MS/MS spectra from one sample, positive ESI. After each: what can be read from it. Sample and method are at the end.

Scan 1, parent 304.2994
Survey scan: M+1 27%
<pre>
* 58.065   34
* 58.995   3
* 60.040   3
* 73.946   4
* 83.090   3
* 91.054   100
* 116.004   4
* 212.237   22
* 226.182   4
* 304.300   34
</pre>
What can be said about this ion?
Benzododecinium, CCCCCCCCCCCC[N+](C)(C)Cc1ccccc1 or a close isomer (C21H38N, [M]+). Class: Benzene and substituted derivatives. RT 509 s. Collision energy 50.
Chance of each structure for C21H38N [M]+: Benzododecinium, CCCCCCCCCCCC[N+](C)(C)Cc1ccccc1 0.96; something else 0.04
Peaks: 304.300 C21H38N+ precursor; 212.237 C14H30N+ loss of C7H8; 91.054 C7H7+; 58.065 C3H8N+

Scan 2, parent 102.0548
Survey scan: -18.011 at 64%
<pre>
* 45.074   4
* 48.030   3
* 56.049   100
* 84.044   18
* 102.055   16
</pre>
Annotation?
Composition C4H8NO2+; not identified further. Possibly formed in the source. RT 491 s. Collision energy 50.
Peaks: 102.055 C4H8NO2+ precursor; 84.044 C4H6NO+ loss of H2O; 56.049 C3H6N+ loss of CH2O2

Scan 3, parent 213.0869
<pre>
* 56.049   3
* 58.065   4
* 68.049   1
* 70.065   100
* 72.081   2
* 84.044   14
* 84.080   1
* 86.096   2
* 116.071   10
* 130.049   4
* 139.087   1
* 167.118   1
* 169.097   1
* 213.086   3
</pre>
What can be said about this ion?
Composition C9H13N2O4+; not identified further. RT 490 s. Collision energy 50.
Peaks: 213.086 C9H13N2O4+ precursor; 130.049 C5H8NO3+ loss of C4H5NO; 116.071 C5H10NO2+ loss of C4H3NO2; 84.044 C4H6NO+; 70.065 C4H8N+

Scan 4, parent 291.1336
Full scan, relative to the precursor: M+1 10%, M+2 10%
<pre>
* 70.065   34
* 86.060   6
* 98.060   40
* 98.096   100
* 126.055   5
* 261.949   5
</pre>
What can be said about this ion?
C15H19N2O4+; most likely C15H18N2O4 as [M+H]+. No structure assigned. RT 488 s. Collision energy 50.
Peaks: 126.055 C6H8NO2+; 98.096 C6H12N+; 98.060 C5H8NO+; 86.060 C4H8NO+; 70.065 C4H8N+

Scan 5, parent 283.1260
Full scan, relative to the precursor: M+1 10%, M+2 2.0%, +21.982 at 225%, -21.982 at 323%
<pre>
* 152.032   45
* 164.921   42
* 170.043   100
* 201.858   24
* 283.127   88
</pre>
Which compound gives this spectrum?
C11H20N2NaO5+; most likely C11H20N2O5 as [M+Na]+. No structure assigned. Class: Carboxylic acids and derivatives. RT 503 s. Collision energy 50.
Peaks: 283.127 C11H20N2NaO5+ precursor; 170.043 C5H9NNaO4+; 152.032 C5H7NNaO3+

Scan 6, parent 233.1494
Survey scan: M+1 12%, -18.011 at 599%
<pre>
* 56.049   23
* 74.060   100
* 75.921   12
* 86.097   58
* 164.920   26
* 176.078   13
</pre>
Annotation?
C10H21N2O4+; most likely C10H20N2O4 as [M+H]+. No structure assigned. RT 513 s. Collision energy 50.
Chance of each structure for C10H20N2O4 [M+H]+: Threonylleucine, CC(C)CC(NC(=O)C(N)C(C)O)C(=O)O 0.11; Thr-Ile, CCC(C)C(NC(=O)C(N)C(C)O)C(=O)O 0.05; something else 0.84
Peaks: 86.097 C5H12N+; 74.060 C3H8NO+; 56.049 C3H6N+

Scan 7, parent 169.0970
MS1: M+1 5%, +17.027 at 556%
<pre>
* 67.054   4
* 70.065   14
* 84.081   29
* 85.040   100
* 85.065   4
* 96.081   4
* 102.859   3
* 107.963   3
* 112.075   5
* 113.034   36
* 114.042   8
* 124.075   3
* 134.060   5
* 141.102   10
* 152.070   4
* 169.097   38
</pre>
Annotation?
Composition C8H13N2O2+; not identified further. Possibly formed in the source. RT 491 s. Collision energy 50.
Peaks: 169.097 C8H13N2O2+ precursor; 152.070 C8H10NO2+ loss of NH3; 141.102 C7H13N2O+ loss of CO; 134.060 C8H8NO+ loss of H2O + NH3; 113.034 C4H5N2O2+ loss of C4H8; 112.075 C6H10NO+ loss of C2H3NO; 85.065 C5H9O+ loss of C3H4N2O; 85.040 C3H5N2O+ loss of C5H8O; 84.081 C5H10N+ loss of C3H3NO2; 70.065 C4H8N+ loss of C4H5NO2

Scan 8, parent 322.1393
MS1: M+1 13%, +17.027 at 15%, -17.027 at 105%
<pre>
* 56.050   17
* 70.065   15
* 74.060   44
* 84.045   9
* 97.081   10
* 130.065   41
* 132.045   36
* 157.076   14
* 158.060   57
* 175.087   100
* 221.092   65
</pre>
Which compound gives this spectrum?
C15H20N3O5+; most likely C15H19N3O5 as [M+H]+. No structure assigned. Class: Carboxylic acids and derivatives. RT 492 s. Collision energy 50.
Chance of each structure for C15H19N3O5 [M+H]+: CC(O)C(N)C(=O)NC(CC1C(=O)Nc2ccccc21)C(=O)O (in silico) 0.11; CC(O)C(NC(=O)C(N)CC1C(=O)Nc2ccccc21)C(=O)O (in silico) 0.08; something else 0.81
Peaks: 221.092 C11H13N2O3+; 175.087 C10H11N2O+; 158.060 C10H8NO+; 157.076 C10H9N2+; 132.045 C8H6NO+; 130.065 C9H8N+; 84.045 C4H6NO+; 74.060 C3H8NO+; 70.065 C4H8N+; 56.050 C3H6N+

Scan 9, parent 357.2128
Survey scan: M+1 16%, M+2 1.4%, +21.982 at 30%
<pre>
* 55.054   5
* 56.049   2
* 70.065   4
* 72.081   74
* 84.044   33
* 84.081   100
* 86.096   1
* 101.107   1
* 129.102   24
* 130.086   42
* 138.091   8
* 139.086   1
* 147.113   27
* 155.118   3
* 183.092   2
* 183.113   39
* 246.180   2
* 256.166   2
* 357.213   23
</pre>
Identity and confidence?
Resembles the [M+H]+ spectrum of PyroGlu-Pro-Lys (NCCCCC(NC(=O)C1CCCN1C(=O)C1CCC(=O)N1)C(=O)O, m/z 355.1976); the precursor differs by +H2. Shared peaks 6, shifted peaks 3. So [M+H]+ of C16H28N4O5. Reads as two more hydrogens (a reduced form). The formula is firmer than the structure. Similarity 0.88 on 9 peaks. RT 511 s. Collision energy 50.
Peaks: 357.213 C16H29N4O5+ precursor; 246.180 C11H24N3O3+; 183.113 C9H15N2O2+; 147.113 C6H15N2O2+; 130.086 C6H12NO2+; 129.102 C6H13N2O+; 101.107 C5H13N2+; 86.096 C5H12N+; 84.081 C5H10N+; 84.044 C4H6NO+; 72.081 C4H10N+; 70.065 C4H8N+

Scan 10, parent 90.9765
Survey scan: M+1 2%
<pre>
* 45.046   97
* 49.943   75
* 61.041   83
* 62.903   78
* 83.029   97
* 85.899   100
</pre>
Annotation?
No annotation. RT 513 s. Collision energy 50.

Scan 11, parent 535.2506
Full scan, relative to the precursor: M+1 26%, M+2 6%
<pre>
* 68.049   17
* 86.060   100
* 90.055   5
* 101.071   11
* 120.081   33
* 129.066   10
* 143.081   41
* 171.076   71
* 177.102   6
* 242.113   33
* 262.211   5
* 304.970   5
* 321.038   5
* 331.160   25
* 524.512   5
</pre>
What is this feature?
C24H35N6O8+; most likely C24H34N6O8 as [M+H]+. No structure assigned. Class: Carboxylic acids and derivatives. RT 486 s. Collision energy 50.
Chance of each structure for C24H34N6O8 [M+H]+: CC(NC(=O)C(C)NC(=O)CNC(=O)C1CC(O)CN1C(=O)C(Cc1ccccc1)NC(=O)CN)C(=O)O (in silico) 0.19; something else 0.81
Peaks: 262.211 C12H28N3O3+; 242.113 C10H16N3O4+; 177.102 C10H13N2O+; 171.076 C7H11N2O3+; 143.081 C6H11N2O2+; 129.066 C5H9N2O2+; 120.081 C8H10N+; 101.071 C4H9N2O+; 90.055 C3H8NO2+; 86.060 C4H8NO+; 68.049 C4H6N+

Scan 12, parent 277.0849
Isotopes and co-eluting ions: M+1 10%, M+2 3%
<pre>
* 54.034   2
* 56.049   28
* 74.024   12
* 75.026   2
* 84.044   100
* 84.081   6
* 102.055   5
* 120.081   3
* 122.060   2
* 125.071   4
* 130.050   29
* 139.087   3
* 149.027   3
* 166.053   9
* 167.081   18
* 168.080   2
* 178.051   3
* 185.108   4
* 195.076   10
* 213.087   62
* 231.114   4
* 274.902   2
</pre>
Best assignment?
Composition C10H17N2O5S+; not identified further. Class: Carboxylic acids and derivatives. RT 489 s. Collision energy 50.
Chance of each structure: C[S+]([O-])CCC(NC(=O)C(N)CCC(=O)O)C(=O)O as [M+H-H2O]+ 0.15; CS(=O)CCC(NC(=O)C1CCC(=O)N1)C(=O)O as [M+H]+ (in silico) 0.06; something else 0.79
Peaks: 213.087 C9H13N2O4+ loss of CH4OS; 195.076 C9H11N2O3+ loss of CH6O2S; 167.081 C8H11N2O2+; 166.053 C5H12NO3S+; 130.050 C5H8NO3+; 125.071 C6H9N2O+; 102.055 C4H8NO2+; 84.081 C5H10N+; 84.044 C4H6NO+; 74.024 C2H4NO2+; 56.049 C3H6N+

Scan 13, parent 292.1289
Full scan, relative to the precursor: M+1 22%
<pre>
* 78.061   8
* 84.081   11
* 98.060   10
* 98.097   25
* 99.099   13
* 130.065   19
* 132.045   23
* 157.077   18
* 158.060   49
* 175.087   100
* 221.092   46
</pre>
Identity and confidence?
C14H18N3O4+; most likely C14H17N3O4 as [M+H]+. No structure assigned. Class: Carboxylic acids and derivatives. RT 487 s. Collision energy 50.
Chance of each structure for C14H17N3O4 [M+H]+: CC(N)C(=O)NC(CC1C(=O)Nc2ccccc21)C(=O)O (in silico) 0.06; CC(NC(=O)C(N)CC1C(=O)Nc2ccccc21)C(=O)O (in silico) 0.04; something else 0.90
Peaks: 221.092 C11H13N2O3+ loss of C3H5NO; 175.087 C10H11N2O+; 158.060 C10H8NO+; 157.077 C10H9N2+; 132.045 C8H6NO+; 130.065 C9H8N+; 98.097 C6H12N+; 98.060 C5H8NO+; 84.081 C5H10N+

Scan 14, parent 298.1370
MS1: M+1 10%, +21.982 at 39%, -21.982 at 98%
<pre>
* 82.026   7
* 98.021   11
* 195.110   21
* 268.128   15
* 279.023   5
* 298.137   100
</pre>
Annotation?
C11H21N3NaO5+; most likely C11H21N3O5 as [M+Na]+. No structure assigned. RT 511 s. Collision energy 50.
Chance of each structure for C11H21N3O5 [M+Na]+: Ser-Ile-Gly, CCC(C)C(NC(=O)C(N)CO)C(=O)NCC(=O)O 0.08; Ser-Leu-Gly, CC(C)CC(NC(=O)C(N)CO)C(=O)NCC(=O)O 0.04; something else 0.88
Peaks: 298.137 C11H21N3NaO5+ precursor; 195.110 C8H16N2NaO2+; 98.021 C2H5NNaO2+; 82.026 C2H5NNaO+

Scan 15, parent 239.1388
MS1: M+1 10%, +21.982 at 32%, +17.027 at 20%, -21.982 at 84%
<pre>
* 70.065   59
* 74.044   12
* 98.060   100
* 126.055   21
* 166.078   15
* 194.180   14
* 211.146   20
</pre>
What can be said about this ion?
Composition C12H19N2O3+; not identified further. RT 486 s. Collision energy 50.
Chance of each structure for C12H18N2O3 [M+H]+: O=C1CCCN1CC(=O)N1CC(O)(C2CC2)C1 0.13; something else 0.87
Peaks: 126.055 C6H8NO2+; 98.060 C5H8NO+; 70.065 C4H8N+

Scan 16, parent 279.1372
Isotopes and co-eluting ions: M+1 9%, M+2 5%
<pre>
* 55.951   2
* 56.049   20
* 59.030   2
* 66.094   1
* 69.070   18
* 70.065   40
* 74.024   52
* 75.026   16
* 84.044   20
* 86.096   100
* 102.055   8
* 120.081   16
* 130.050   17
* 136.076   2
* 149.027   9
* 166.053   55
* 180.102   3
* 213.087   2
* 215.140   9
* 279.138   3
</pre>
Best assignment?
C11H23N2O4S+; most likely C11H22N2O4S as [M+H]+. No structure assigned. Class: Carboxylic acids and derivatives. RT 488 s. Collision energy 50.
Chance of each structure for C11H22N2O4S [M+H]+: Ile-Met(O), CCC(C)C(N)C(=O)NC(CC[S+](C)[O-])C(=O)O 0.32; CC(C)CC(N)C(=O)NC(CCS(C)=O)C(=O)O 0.09; something else 0.59
Peaks: 279.138 C11H23N2O4S+ precursor; 166.053 C5H12NO3S+; 149.027 C5H9O3S+; 130.050 C5H8NO3+; 120.081 C8H10N+; 102.055 C4H8NO2+; 86.096 C5H12N+; 84.044 C4H6NO+; 74.024 C2H4NO2+; 70.065 C4H8N+; 69.070 C5H9+; 56.049 C3H6N+

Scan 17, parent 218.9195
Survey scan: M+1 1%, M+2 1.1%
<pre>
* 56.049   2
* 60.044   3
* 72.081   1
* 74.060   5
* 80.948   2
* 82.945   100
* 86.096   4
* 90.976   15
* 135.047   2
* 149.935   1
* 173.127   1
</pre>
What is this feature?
No confident match or formula. RT 499 s. Collision energy 50.

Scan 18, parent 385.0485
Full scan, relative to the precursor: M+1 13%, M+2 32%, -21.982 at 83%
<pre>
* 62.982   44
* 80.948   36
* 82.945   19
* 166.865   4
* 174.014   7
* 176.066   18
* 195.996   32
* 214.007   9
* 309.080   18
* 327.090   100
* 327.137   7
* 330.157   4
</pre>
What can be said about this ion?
Not annotated. RT 504 s. Collision energy 50.

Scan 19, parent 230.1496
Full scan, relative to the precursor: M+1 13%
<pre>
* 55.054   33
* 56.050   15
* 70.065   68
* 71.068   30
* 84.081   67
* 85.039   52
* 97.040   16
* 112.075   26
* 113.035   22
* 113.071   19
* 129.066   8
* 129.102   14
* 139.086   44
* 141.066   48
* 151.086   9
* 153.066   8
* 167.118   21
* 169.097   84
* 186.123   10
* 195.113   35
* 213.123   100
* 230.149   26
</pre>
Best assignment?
C10H20N3O3+; most likely C10H19N3O3 as [M+H]+. No structure assigned. RT 507 s. Collision energy 50.
Chance of each structure for C10H19N3O3 [M+H]+: CC(O)C1NC(=O)C(CCCCN)NC1=O (in silico) 0.13; something else 0.87
Peaks: 230.149 C10H20N3O3+ precursor; 213.123 C10H17N2O3+ loss of NH3; 195.113 C10H15N2O2+ loss of H2O + NH3; 186.123 C8H16N3O2+ loss of C2H4O; 169.097 C8H13N2O2+ loss of C2H7NO; 167.118 C9H15N2O+ loss of CH5NO2; 153.066 C7H9N2O2+ loss of C3H11NO; 151.086 C8H11N2O+ loss of C2H9NO2; 141.066 C6H9N2O2+ loss of C4H11NO; 139.086 C7H11N2O+ loss of C3H9NO2; 129.102 C6H13N2O+; 129.066 C5H9N2O2+; 113.071 C5H9N2O+; 113.035 C4H5N2O2+; 112.075 C6H10NO+; 97.040 C4H5N2O+; 85.039 C3H5N2O+; 84.081 C5H10N+; 70.065 C4H8N+; 56.050 C3H6N+; 55.054 C4H7+

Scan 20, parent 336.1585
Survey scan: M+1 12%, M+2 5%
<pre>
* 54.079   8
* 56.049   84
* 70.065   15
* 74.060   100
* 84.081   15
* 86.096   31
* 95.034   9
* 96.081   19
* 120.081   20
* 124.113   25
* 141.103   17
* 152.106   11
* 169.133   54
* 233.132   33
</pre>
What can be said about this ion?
C13H26N3O5S+; most likely C13H25N3O5S as [M+H]+. No structure assigned. Class: Polypeptides. RT 490 s. Collision energy 50.
Peaks: 233.132 C10H21N2O2S+; 169.133 C9H17N2O+; 152.106 C9H14NO+; 124.113 C8H14N+; 120.081 C8H10N+; 96.081 C6H10N+; 95.034 C2H7O4+; 86.096 C5H12N+; 84.081 C5H10N+; 74.060 C3H8NO+; 70.065 C4H8N+; 56.049 C3H6N+

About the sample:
Sample origin: Escherichia coli
Instrument: Thermo Orbitrap Exploris 240
Material: culture supernatant
Treatment: untreated growth control
Strain: clinical isolate
Time: 4 h
Project: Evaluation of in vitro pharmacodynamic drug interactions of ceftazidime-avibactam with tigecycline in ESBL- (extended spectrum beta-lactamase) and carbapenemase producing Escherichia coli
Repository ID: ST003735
